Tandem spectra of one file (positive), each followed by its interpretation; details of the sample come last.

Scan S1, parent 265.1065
83.049 -- 5 [C5H7O+ (loss of C9H10O4)]
139.039 -- 21 [C7H7O3+ (loss of C7H10O2)]
203.106 -- 100 [C13H15O2+ (loss of CH2O3)]
204.110 -- 8
247.096 -- 6 [C14H15O4+ (loss of H2O)]
265.106 -- 12 [C14H17O5+ precursor]
Interpretation: C14H17O5+; most likely C14H16O5 as [M+H]+. No structure assigned. Estimated probability 0.95. Elutes at 4.1 min.
Ranked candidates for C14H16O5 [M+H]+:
  Infectopyrone, COc1cc(C(C)=CC(C)=CC(=O)O)oc(=O)c1C 0.24
  COc1cc(C(C)C2OC(=O)C=C2C)oc(=O)c1C 0.09
  other 0.67

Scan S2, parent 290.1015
215.070 -- 6 [C13H11O3+ (loss of C2H5NO2)]
226.086 -- 18 [C14H12NO2+ (loss of CH2O2 + H2O)]
227.069 -- 3 [C14H11O3+ (loss of CH5NO2)]
243.064 -- 7 [C14H11O4+ (loss of CH5NO)]
244.096 -- 24 [C14H14NO3+ (loss of CH2O2)]
245.080 -- 5 [C14H13O4+ (loss of CH3NO)]
271.059 -- 33
272.063 -- 9
272.091 -- 48 [C15H14NO4+ (loss of H2O)]
273.095 -- 3
290.101 -- 100 [C15H16NO5+ precursor]
Interpretation: The ion is C15H16NO5+. Estimated probability 1.00. Elutes at 4.1 min.

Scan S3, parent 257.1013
71.049 -- 79 [C4H7O+ (loss of C8H10O5)]
125.023 -- 22 [C6H5O3+ (loss of C6H12O3)]
127.039 -- 14 [C6H7O3+ (loss of C6H10O3)]
161.096 -- 13 [C11H13O+ (loss of CH4O5)]
175.111 -- 19
177.054 -- 16 [C10H9O3+ (loss of C2H8O3)]
179.070 -- 29 [C10H11O3+ (loss of C2H6O3)]
181.049 -- 68 [C9H9O4+ (loss of C3H8O2)]
193.122 -- 16
195.065 -- 88 [C10H11O4+ (loss of C2H6O2)]
197.080 -- 100 [C10H13O4+ (loss of C2H4O2)]
203.106 -- 20
213.075 -- 53 [C10H13O5+ (loss of C2H4O)]
221.081 -- 21 [C12H13O4+ (loss of 2 H2O)]
221.116 -- 29
239.091 -- 34 [C12H15O5+ (loss of H2O)]
239.127 -- 15
257.102 -- 22 [C12H17O6+ precursor]
Interpretation: C12H17O6+; most likely C12H16O6 as [M+H]+. No structure assigned. Estimated probability 0.95. Elutes at 4.0 min.
Ranked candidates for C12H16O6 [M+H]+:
  CC(O)Cc1cc2c(c(=O)o1)C(O)C(O)C(C)O2 0.38
  3-butanoyl-6-(1,2-dihydroxypropyl)-4-hydroxypyran-2-one, CCCC(=O)c1c(O)cc(C(O)C(C)O)oc1=O 0.04
  other 0.58

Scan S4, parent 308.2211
74.931 -- 23
81.070 -- 22 [C6H9+]
95.085 -- 21 [C7H11+]
107.085 -- 24 [C8H11+]
120.081 -- 43 [C8H10N+ (loss of C10H20O3)]
121.064 -- 21 [C8H9O+ (loss of C10H21NO2)]
123.080 -- 25 [C8H11O+ (loss of C10H19NO2)]
133.065 -- 33 [C9H9O+ (loss of C9H21NO2)]
161.059 -- 65 [C10H9O2+ (loss of C8H21NO)]
161.095 -- 25 [C11H13O+ (loss of C7H17NO2)]
177.054 -- 35
201.127 -- 49
207.065 -- 21
227.143 -- 29 [C16H19O+ (loss of C2H11NO2)]
231.065 -- 26
245.153 -- 100 [C16H21O2+ (loss of C2H9NO)]
248.091 -- 26
286.086 -- 82
Interpretation: The ion is C18H30NO3+. Estimated probability 0.99. Elutes at 4.1 min.

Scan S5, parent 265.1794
81.070 -- 76 [C6H9+ (loss of C10H16O3)]
93.070 -- 50 [C7H9+ (loss of C9H16O3)]
95.085 -- 53 [C7H11+ (loss of C9H14O3)]
99.080 -- 37 [C6H11O+ (loss of C10H14O2)]
107.085 -- 46 [C8H11+ (loss of C8H14O3)]
109.101 -- 77 [C8H13+ (loss of C8H12O3)]
119.085 -- 40 [C9H11+ (loss of C7H14O3)]
121.101 -- 42 [C9H13+ (loss of C7H12O3)]
139.039 -- 55 [C7H7O3+ (loss of C9H18)]
139.075 -- 100 [C8H11O2+ (loss of C8H14O)]
145.101 -- 46 [C11H13+ (loss of C5H12O3)]
159.116 -- 29 [C12H15+ (loss of C4H10O3)]
168.078 -- 66 [C9H12O3+•]
173.096 -- 29
187.148 -- 37 [C14H19+ (loss of C2H6O3)]
203.106 -- 88 [C13H15O2+ (loss of C3H10O)]
229.158 -- 36 [C16H21O+ (loss of 2 H2O)]
247.168 -- 33 [C16H23O2+ (loss of H2O)]
Interpretation: The ion is C16H25O3+. Estimated probability 1.00. Elutes at 4.0 min.

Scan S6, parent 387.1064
103.054 -- 25 [C8H7+]
109.052 -- 90
110.060 -- 67
119.085 -- 19 [C9H11+]
123.044 -- 24 [C7H7O2+]
147.044 -- 20 [C9H7O2+]
149.059 -- 28 [C9H9O2+]
150.067 -- 30 [C9H10O2+•]
193.049 -- 100 [C10H9O4+ (loss of C10H10O4)]
201.055 -- 21
205.049 -- 18 [C11H9O4+ (loss of C9H10O4)]
219.065 -- 20 [C12H11O4+ (loss of C8H8O4)]
247.167 -- 17
278.102 -- 20
308.067 -- 16 [C18H12O5+•]
325.106 -- 17 [C19H17O5+ (loss of CH2O3)]
326.077 -- 47 [C18H14O6+•]
351.085 -- 72 [C20H15O6+ (loss of 2 H2O)]
Interpretation: C20H19O8+; most likely C20H18O8 as [M+H]+. No structure assigned. Estimated probability 0.92. Elutes at 4.1 min.
Ranked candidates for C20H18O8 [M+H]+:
  DCA-CC, COc1cc(C2Oc3c(OC)cc(C=CC(=O)O)cc3C2C(=O)O)ccc1O 0.09
  COc1cc(C=CC(=O)O)ccc1Oc1cc(C=CC(=O)O)cc(OC)c1O 0.04
  other 0.87

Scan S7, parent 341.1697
84.081 -- 13 [C5H10N+]
168.101 -- 42 [C9H14NO2+ (loss of C7H11NO4)]
169.105 -- 3
170.117 -- 3 [C9H16NO2+ (loss of C7H9NO4)]
184.133 -- 7 [C10H18NO2+ (loss of C6H7NO4)]
221.164 -- 3 [C13H21N2O+ (loss of C3H4O5)]
249.159 -- 5 [C14H21N2O2+ (loss of C2H4O4)]
267.170 -- 63 [C14H23N2O3+ (loss of C2H2O3)]
268.173 -- 6
278.049 -- 5
295.164 -- 44 [C15H23N2O4+ (loss of CH2O2)]
296.167 -- 5
313.175 -- 52 [C15H25N2O5+ (loss of CO)]
314.178 -- 6
319.076 -- 3
323.159 -- 17 [C16H23N2O5+ (loss of H2O)]
341.170 -- 100 [C16H25N2O6+ precursor]
Interpretation: C16H25N2O6+; most likely C16H24N2O6 as [M+H]+. No structure assigned. Estimated probability 0.87. Elutes at 4.2 min.

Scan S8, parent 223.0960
111.044 -- 33 [C6H7O2+ (loss of C6H8O2)]
145.064 -- 8 [C10H9O+ (loss of C2H6O3)]
153.091 -- 4 [C9H13O2+ (loss of C3H2O2)]
163.075 -- 5 [C10H11O2+ (loss of C2H4O2)]
177.091 -- 7 [C11H13O2+ (loss of CH2O2)]
181.085 -- 100 [C10H13O3+ (loss of C2H2O)]
182.089 -- 6
191.070 -- 4 [C11H11O3+ (loss of CH4O)]
205.085 -- 14 [C12H13O3+ (loss of H2O)]
223.096 -- 98 [C12H15O4+ precursor]
Interpretation: The ion is C12H15O4+. Estimated probability 1.00. Elutes at 4.1 min.

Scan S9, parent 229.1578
109.101 -- 4 [C8H13+ (loss of C8H8O)]
145.101 -- 8 [C11H13+ (loss of C5H8O)]
154.049 -- 7
157.101 -- 7 [C12H13+ (loss of C4H8O)]
159.116 -- 9 [C12H15+ (loss of C4H6O)]
169.101 -- 23 [C13H13+ (loss of C3H8O)]
170.108 -- 6 [C13H14+•]
171.116 -- 12 [C13H15+ (loss of C3H6O)]
172.124 -- 5 [C13H16+•]
173.096 -- 4 [C12H13O+ (loss of C4H8)]
183.116 -- 10 [C14H15+ (loss of C2H6O)]
187.111 -- 27 [C13H15O+ (loss of C3H6)]
187.147 -- 6 [C14H19+ (loss of C2H2O)]
196.124 -- 13 [C15H16+•]
201.127 -- 4 [C14H17O+ (loss of C2H4)]
211.148 -- 43 [C16H19+ (loss of H2O)]
212.151 -- 4
229.158 -- 100 [C16H21O+ precursor]
Interpretation: The ion is C16H21O+. Estimated probability 1.00. Possibly an in-source product of S5. Elutes at 4.0 min.

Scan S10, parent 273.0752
199.075 -- 6 [C13H11O2+ (loss of C2H2O3)]
203.070 -- 2 [C12H11O3+ (loss of C3H2O2)]
217.085 -- 2 [C13H13O3+ (loss of C2O2)]
227.070 -- 14 [C14H11O3+ (loss of CH2O2)]
231.064 -- 2 [C13H11O4+ (loss of C2H2O)]
245.080 -- 10 [C14H13O4+ (loss of CO)]
255.064 -- 38 [C15H11O4+ (loss of H2O)]
256.068 -- 3
258.052 -- 2
273.075 -- 100 [C15H13O5+ precursor]
Interpretation: The ion is C15H13O5+. Estimated probability 1.00. Elutes at 4.2 min.

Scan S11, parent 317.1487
120.081 -- 14 [C8H10N+ (loss of C9H11NO4)]
148.075 -- 100 [C9H10NO+ (loss of C8H11NO3)]
149.079 -- 5
272.080 -- 8
299.138 -- 12 [C17H19N2O3+ (loss of H2O)]
Interpretation: Tentative composition C17H21N2O4+. Estimated probability 0.81. Elutes at 3.9 min.

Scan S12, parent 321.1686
95.049 -- 7 [C6H7O+]
121.101 -- 13 [C9H13+]
123.044 -- 18 [C7H7O2+ (loss of C11H18O3)]
141.054 -- 9 [C7H9O3+ (loss of C11H16O2)]
145.101 -- 8 [C11H13+ (loss of C7H12O5)]
161.096 -- 10 [C11H13O+ (loss of C7H12O4)]
163.111 -- 28 [C11H15O+ (loss of C7H10O4)]
175.111 -- 7 [C12H15O+ (loss of C6H10O4)]
181.122 -- 31 [C11H17O2+ (loss of C7H8O3)]
217.122 -- 11 [C14H17O2+ (loss of C4H8O3)]
231.065 -- 20
239.142 -- 8 [C17H19O+ (loss of CH6O4)]
257.153 -- 10 [C17H21O2+ (loss of CH2O2 + H2O)]
267.137 -- 17 [C18H19O2+ (loss of 3 H2O)]
285.148 -- 24 [C18H21O3+ (loss of 2 H2O)]
303.049 -- 8
303.158 -- 28 [C18H23O4+ (loss of H2O)]
321.168 -- 100 [C18H25O5+ precursor]
Interpretation: C18H25O5+; most likely C18H24O5 as [M+H]+. No structure assigned. Estimated probability 0.94. Elutes at 4.2 min.
Ranked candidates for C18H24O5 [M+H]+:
  CC12CCC3C(CCC4(O)C(O)C(=O)C=CC34O)C1CCC2=O 0.04
  Tricycloalternarene L, CC(CCC(=O)O)C1=CCC2(C)OC3=C(CC12)C(=O)CCC3O 0.03
  Tricycloalternarene a, CC(CCC(=O)O)C1=CCC2(C)OC3=C(CC12)C(=O)C(O)CC3 0.03
  other 0.90

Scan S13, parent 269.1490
84.079 -- 7
86.095 -- 4
96.079 -- 30
123.044 -- 4 [C7H7O2+ (loss of C6H14N2O2)]
138.018 -- 6 [C6H4NO3+ (loss of C7H17NO)]
163.072 -- 18
165.091 -- 5 [C10H13O2+ (loss of C3H8N2O2)]
167.154 -- 7 [C10H19N2+ (loss of C3H2O4)]
177.088 -- 18
195.149 -- 68 [C11H19N2O+ (loss of C2H2O3)]
196.152 -- 5
203.094 -- 14 [C12H13NO2+•]
209.132 -- 5
223.144 -- 37 [C12H19N2O2+ (loss of CH2O2)]
234.112 -- 5 [C13H16NO3+ (loss of H2O + NH3)]
241.154 -- 100 [C12H21N2O3+ (loss of CO)]
242.157 -- 7
269.151 -- 27 [C13H21N2O4+ precursor]
Interpretation: C13H21N2O4+; most likely C13H20N2O4 as [M+H]+. No structure assigned. Estimated probability 0.94. Elutes at 4.0 min.
Ranked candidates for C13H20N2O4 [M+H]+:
  Gramipiperazine B, CCC(C)C1NC(=O)C2CCCC(C(=O)O)N2C1=O 0.25
  CC(C)CC1NC(=O)C2CCCC(C(=O)O)N2C1=O (in silico) 0.03
  other 0.72

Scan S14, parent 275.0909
197.059 -- 4 [C13H9O2+ (loss of C2H6O3)]
198.067 -- 6
201.090 -- 13 [C13H13O2+ (loss of C2H2O3)]
211.075 -- 9 [C14H11O2+ (loss of CH2O2 + H2O)]
213.090 -- 6 [C14H13O2+ (loss of CH2O3)]
229.085 -- 21 [C14H13O3+ (loss of CH2O2)]
239.070 -- 16 [C15H11O3+ (loss of 2 H2O)]
257.080 -- 100 [C15H13O4+ (loss of H2O)]
258.084 -- 8
275.091 -- 40 [C15H15O5+ precursor]
Interpretation: The ion is C15H15O5+. Likely class: Benzopyrans. Estimated probability 1.00. Elutes at 3.9 min.

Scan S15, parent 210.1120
69.033 -- 9 [C4H5O+ (loss of C7H11NO2)]
123.044 -- 7 [C7H7O2+ (loss of C4H9NO)]
150.091 -- 66 [C9H12NO+ (loss of C2H4O2)]
159.044 -- 4
163.075 -- 5 [C10H11O2+ (loss of CH5NO)]
164.107 -- 100 [C10H14NO+ (loss of CH2O2)]
165.110 -- 6
182.117 -- 15 [C10H16NO2+ (loss of CO)]
191.070 -- 18
192.073 -- 7
Interpretation: The ion is C11H16NO3+. Estimated probability 1.00. Elutes at 3.9 min.

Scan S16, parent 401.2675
81.070 -- 65 [C6H9+]
93.070 -- 91 [C7H9+]
95.085 -- 90 [C7H11+]
105.070 -- 43 [C8H9+]
107.085 -- 98 [C8H11+]
109.101 -- 60 [C8H13+]
119.085 -- 60 [C9H11+]
121.101 -- 66 [C9H13+]
133.101 -- 63 [C10H13+]
135.117 -- 47 [C10H15+]
147.116 -- 43 [C11H15+]
149.132 -- 100 [C11H17+]
159.116 -- 45 [C12H15+]
167.070 -- 60 [C9H11O3+]
315.085 -- 50
330.109 -- 78
365.247 -- 48 [C25H33O2+ (loss of 2 H2O)]
383.257 -- 58 [C25H35O3+ (loss of H2O)]
Interpretation: The ion is C25H37O4+. Estimated probability 1.00. Elutes at 4.1 min.

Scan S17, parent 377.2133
163.072 -- 40 [C6H7N6+]
177.088 -- 100 [C7H9N6+]
207.098 -- 81 [C8H11N6O+ (loss of C6H18O5)]
208.102 -- 4
239.124 -- 10
253.140 -- 5
269.135 -- 11
283.151 -- 15 [C11H19N6O3+ (loss of C3H10O3)]
Interpretation: Level 2: C14H28N6O6 | [M+H]+ | O(C)CN(COC)c1nc(N(CO)COC)nc(N(COC)COC)n1. Elutes at 3.8 min.

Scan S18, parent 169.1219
55.054 -- 10 [C4H7+ (loss of C6H10O2)]
67.054 -- 21 [C5H7+ (loss of C5H10O2)]
69.033 -- 10 [C4H5O+ (loss of C6H12O)]
69.070 -- 30 [C5H9+ (loss of C5H8O2)]
71.049 -- 19 [C4H7O+ (loss of C6H10O)]
81.070 -- 47 [C6H9+ (loss of C4H8O2)]
85.065 -- 26 [C5H9O+ (loss of C5H8O)]
93.070 -- 10 [C7H9+ (loss of C3H8O2)]
105.070 -- 13 [C8H9+ (loss of C2H8O2)]
107.085 -- 31 [C8H11+ (loss of C2H6O2)]
109.065 -- 20 [C7H9O+ (loss of C3H8O)]
109.101 -- 100 [C8H13+ (loss of C2H4O2)]
123.117 -- 22 [C9H15+ (loss of CH2O2)]
127.075 -- 12 [C7H11O2+ (loss of C3H6)]
133.101 -- 24 [C10H13+ (loss of 2 H2O)]
141.127 -- 11 [C9H17O+ (loss of CO)]
151.075 -- 16
151.111 -- 19 [C10H15O+ (loss of H2O)]
Interpretation: C10H17O2+; most likely C10H16O2 as [M+H]+. No structure assigned. Estimated probability 0.91. Elutes at 3.9 min.
Ranked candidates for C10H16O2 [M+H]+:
  Jasmine lactone, CCC=CCC1CCCC(=O)O1 0.14
  UNII-X12NB2ST6R, CCC=CCCC1CCC(=O)O1 0.04
  other 0.82

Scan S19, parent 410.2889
95.049 -- 8 [C6H7O+]
109.101 -- 12 [C8H13+]
119.085 -- 12 [C9H11+]
121.101 -- 9 [C9H13+]
123.044 -- 14 [C7H7O2+]
141.054 -- 14 [C7H9O3+]
147.116 -- 10 [C11H15+]
189.163 -- 27 [C14H21+]
211.111 -- 10 [C15H15O+ (loss of C8H25NO4)]
221.116 -- 22 [C13H17O3+ (loss of C10H23NO2)]
227.142 -- 10
229.122 -- 9
271.132 -- 13
311.200 -- 16 [C21H27O2+ (loss of C2H13NO3)]
329.210 -- 62 [C21H29O3+ (loss of C2H11NO2)]
347.221 -- 100 [C21H31O4+ (loss of C2H9NO)]
348.224 -- 12
365.231 -- 22 [C21H33O5+ (loss of C2H7N)]
Interpretation: C23H40NO5+; most likely C23H36O5 as [M+NH4]+. No structure assigned. Likely class: Prenol lipids. Estimated probability 0.95. Elutes at 3.9 min.

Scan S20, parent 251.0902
125.023 -- 100 [C6H5O3+ (loss of C7H10O2)]
135.044 -- 9 [C8H7O2+ (loss of C5H8O3)]
149.096 -- 4 [C10H13O+ (loss of C3H2O4)]
177.090 -- 11 [C11H13O2+ (loss of C2H2O3)]
189.091 -- 11 [C12H13O2+ (loss of CH2O3)]
205.085 -- 15 [C12H13O3+ (loss of CH2O2)]
233.080 -- 23 [C13H13O4+ (loss of H2O)]
251.091 -- 61 [C13H15O5+ precursor]
Interpretation: C13H15O5+; most likely C13H14O5 as [M+H]+. No structure assigned. Estimated probability 0.98. Elutes at 4.0 min.
Ranked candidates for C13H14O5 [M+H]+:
  COc1cc(C(C)=CC(C)=CC(=O)O)oc(=O)c1 (in silico) 0.07
  COc1cc(C2(C)CC(O)=CC=C2O)oc(=O)c1 0.03
  other 0.90

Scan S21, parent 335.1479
85.028 -- 17 [C4H5O2+]
119.085 -- 30 [C9H11+]
133.101 -- 24 [C10H13+]
161.096 -- 100 [C11H13O+ (loss of C7H10O5)]
163.072 -- 17
179.106 -- 44 [C11H15O2+ (loss of C7H8O4)]
211.111 -- 15 [C15H15O+ (loss of C3H8O5)]
225.127 -- 15 [C16H17O+ (loss of C2H6O5)]
253.122 -- 24 [C17H17O2+ (loss of CH6O4)]
257.117 -- 20 [C16H17O3+ (loss of C2H6O3)]
270.042 -- 16
271.132 -- 35 [C17H19O3+ (loss of CH2O2 + H2O)]
288.052 -- 21
289.143 -- 17 [C17H21O4+ (loss of CH2O2)]
293.057 -- 23
299.127 -- 30 [C18H19O4+ (loss of 2 H2O)]
317.138 -- 95 [C18H21O5+ (loss of H2O)]
335.147 -- 69 [C18H23O6+ precursor]
Interpretation: The ion is C18H23O6+. Estimated probability 0.99. Elutes at 3.8 min.

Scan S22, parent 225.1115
67.054 -- 10 [C5H7+ (loss of C7H10O4)]
81.070 -- 8 [C6H9+ (loss of C6H8O4)]
93.070 -- 9 [C7H9+ (loss of C5H8O4)]
95.049 -- 9 [C6H7O+ (loss of C6H10O3)]
97.028 -- 12 [C5H5O2+ (loss of C7H12O2)]
109.101 -- 9 [C8H13+ (loss of C4H4O4)]
119.085 -- 19 [C9H11+ (loss of C3H6O4)]
123.044 -- 100 [C7H7O2+ (loss of C5H10O2)]
123.080 -- 14 [C8H11O+ (loss of C4H6O3)]
137.096 -- 25 [C9H13O+ (loss of C3H4O3)]
147.080 -- 26 [C10H11O+ (loss of C2H6O3)]
149.059 -- 11 [C9H9O2+ (loss of C3H8O2)]
165.091 -- 22 [C10H13O2+ (loss of C2H4O2)]
181.085 -- 13 [C10H13O3+ (loss of C2H4O)]
182.089 -- 25
183.103 -- 11
207.065 -- 10
225.112 -- 25 [C12H17O4+ precursor]
Interpretation: C12H17O4+; most likely C12H16O4 as [M+H]+. No structure assigned. Estimated probability 0.95. Elutes at 4.0 min.

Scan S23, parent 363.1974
163.072 -- 100 [C6H7N6+]
177.088 -- 76 [C7H9N6+ (loss of C6H18O6)]
207.098 -- 83
225.109 -- 16
239.124 -- 18
269.135 -- 33 [C10H17N6O3+ (loss of C3H10O3)]
287.145 -- 5 [C10H19N6O4+ (loss of C3H8O2)]
Interpretation: C13H27N6O6+; most likely C13H26N6O6 as [M+H]+. No structure assigned. Likely class: Organonitrogen compounds. Estimated probability 0.94. Elutes at 3.8 min.
Ranked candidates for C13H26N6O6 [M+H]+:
  COCN(CO)c1nc(N(CO)COC)nc(N(COC)COC)n1 0.46
  COCN(COC)c1nc(N(CO)CO)nc(N(COC)COC)n1 0.23
  other 0.31

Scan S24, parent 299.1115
57.034 -- 4 [C3H5O+]
69.033 -- 33 [C4H5O+]
81.033 -- 5 [C5H5O+]
83.049 -- 15 [C5H7O+]
85.028 -- 8 [C4H5O2+]
99.044 -- 11 [C5H7O2+]
107.049 -- 100 [C7H7O+ (loss of C7H12O6)]
108.052 -- 4
111.044 -- 13 [C6H7O2+ (loss of C8H12O5)]
129.054 -- 28 [C6H9O3+ (loss of C8H10O4)]
147.065 -- 10 [C6H11O4+ (loss of C8H8O3)]
165.075 -- 6 [C6H13O5+ (loss of C8H6O2)]
208.096 -- 9
272.092 -- 4
281.100 -- 6
Interpretation: C14H19O7+; most likely C14H18O7 as [M+H]+. No structure assigned. Estimated probability 0.72. Elutes at 4.2 min.

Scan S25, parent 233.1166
83.049 -- 36 [C5H7O+ (loss of C9H10O2)]
121.065 -- 6 [C8H9O+ (loss of C6H8O2)]
129.069 -- 3 [C10H9+ (loss of C4H8O3)]
139.039 -- 80 [C7H7O3+ (loss of C7H10)]
140.042 -- 3
142.077 -- 6
145.101 -- 17 [C11H13+ (loss of C3H4O3)]
155.085 -- 7 [C12H11+ (loss of C2H6O3)]
159.080 -- 4 [C11H11O+ (loss of C3H6O2)]
173.096 -- 13 [C12H13O+ (loss of C2H4O2)]
174.104 -- 5
177.127 -- 7 [C12H17O+ (loss of C2O2)]
187.111 -- 4 [C13H15O+ (loss of CH2O2)]
190.098 -- 8 [C12H14O2+•]
201.091 -- 4 [C13H13O2+ (loss of CH4O)]
205.086 -- 10 [C12H13O3+ (loss of C2H4)]
205.122 -- 33 [C13H17O2+ (loss of CO)]
233.117 -- 100 [C14H17O3+ precursor]
Interpretation: The ion is C14H17O3+. Estimated probability 1.00. Elutes at 4.2 min.

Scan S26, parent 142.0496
55.018 -- 5 [C3H3O+ (loss of C3H5NO2)]
70.065 -- 2 [C4H8N+ (loss of C2O3)]
72.044 -- 3 [C3H6NO+ (loss of C3H2O2)]
72.081 -- 2
74.060 -- 2
79.018 -- 4 [C5H3O+ (loss of CH5NO2)]
88.023 -- 2
96.044 -- 4 [C5H6NO+ (loss of CH2O2)]
97.028 -- 10 [C5H5O2+ (loss of CH3NO)]
97.065 -- 2
97.076 -- 2
100.039 -- 18 [C4H6NO2+ (loss of C2H2O)]
100.112 -- 2
115.039 -- 16 [C5H7O3+ (loss of HCN)]
120.023 -- 4
124.039 -- 6 [C6H6NO2+ (loss of H2O)]
125.023 -- 12 [C6H5O3+ (loss of NH3)]
142.049 -- 100 [C6H8NO3+ precursor]
Interpretation: The ion is C6H8NO3+. Estimated probability 0.99. Elutes at 4.0 min.

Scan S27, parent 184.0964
55.054 -- 14 [C4H7+ (loss of C5H7NO3)]
57.070 -- 19 [C4H9+ (loss of C5H5NO3)]
67.054 -- 17 [C5H7+ (loss of C4H7NO3)]
72.081 -- 67 [C4H10N+ (loss of C5H4O3)]
83.049 -- 13 [C5H7O+ (loss of C4H7NO2)]
93.070 -- 14 [C7H9+ (loss of C2H5NO3)]
95.049 -- 21 [C6H7O+ (loss of C3H7NO2)]
95.085 -- 12 [C7H11+ (loss of C2H3NO3)]
100.075 -- 43 [C5H10NO+ (loss of C4H4O2)]
111.044 -- 28 [C6H7O2+ (loss of C3H7NO)]
123.044 -- 53 [C7H7O2+ (loss of C2H7NO)]
125.059 -- 41 [C7H9O2+ (loss of C2H5NO)]
139.075 -- 56 [C8H11O2+ (loss of CH3NO)]
151.075 -- 16
165.091 -- 23
166.084 -- 14
167.070 -- 32 [C9H11O3+ (loss of NH3)]
184.097 -- 100 [C9H14NO3+ precursor]
Interpretation: The ion is C9H14NO3+. Estimated probability 1.00. Elutes at 3.8 min.

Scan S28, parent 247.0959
83.049 -- 26 [C5H7O+ (loss of C9H8O3)]
135.044 -- 29 [C8H7O2+ (loss of C6H8O2)]
139.038 -- 100 [C7H7O3+ (loss of C7H8O)]
203.106 -- 5 [C13H15O2+ (loss of CO2)]
219.101 -- 4 [C13H15O3+ (loss of CO)]
247.096 -- 51 [C14H15O4+ precursor]
Interpretation: The ion is C14H15O4+. Estimated probability 1.00. Elutes at 4.2 min.
Ranked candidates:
  COc1cc(-c2c(C)cccc2O)oc(=O)c1C as [M+H]+ (in silico) 0.07
  Infectopyrone, COc1cc(C(C)=CC(C)=CC(=O)O)oc(=O)c1C as [M+H-H2O]+ 0.06
  COc1cc(=O)oc(C=CC=CC=CC=O)c1C as [M+H]+ (in silico) 0.03
  other 0.84

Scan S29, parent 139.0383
53.039 -- 8 [C4H5+ (loss of C3H2O3)]
56.965 -- 9
69.033 -- 5 [C4H5O+ (loss of C3H2O2)]
73.065 -- 4
83.049 -- 100 [C5H7O+ (loss of C2O2)]
93.070 -- 12
97.065 -- 12
111.044 -- 5 [C6H7O2+ (loss of CO)]
111.080 -- 5
116.966 -- 7
120.044 -- 14
121.028 -- 6 [C7H5O2+ (loss of H2O)]
121.064 -- 4
139.039 -- 10 [C7H7O3+ precursor]
Interpretation: The ion is C7H7O3+. Possibly formed in the source. Estimated probability 0.99. Elutes at 4.2 min.

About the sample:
Organism or sample type: Alternaria
Acquired on: Q Exactive
Preparation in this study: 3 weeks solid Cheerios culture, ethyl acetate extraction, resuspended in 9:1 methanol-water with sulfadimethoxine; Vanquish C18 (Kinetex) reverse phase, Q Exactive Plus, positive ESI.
Material: fungal culture extract
Extract: ethyl acetate
Method: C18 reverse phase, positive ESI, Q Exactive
Time: 3 weeks
Study: Chemical and Genetic Fungal Diversity
Tags: LCMS, ALTERNARIA
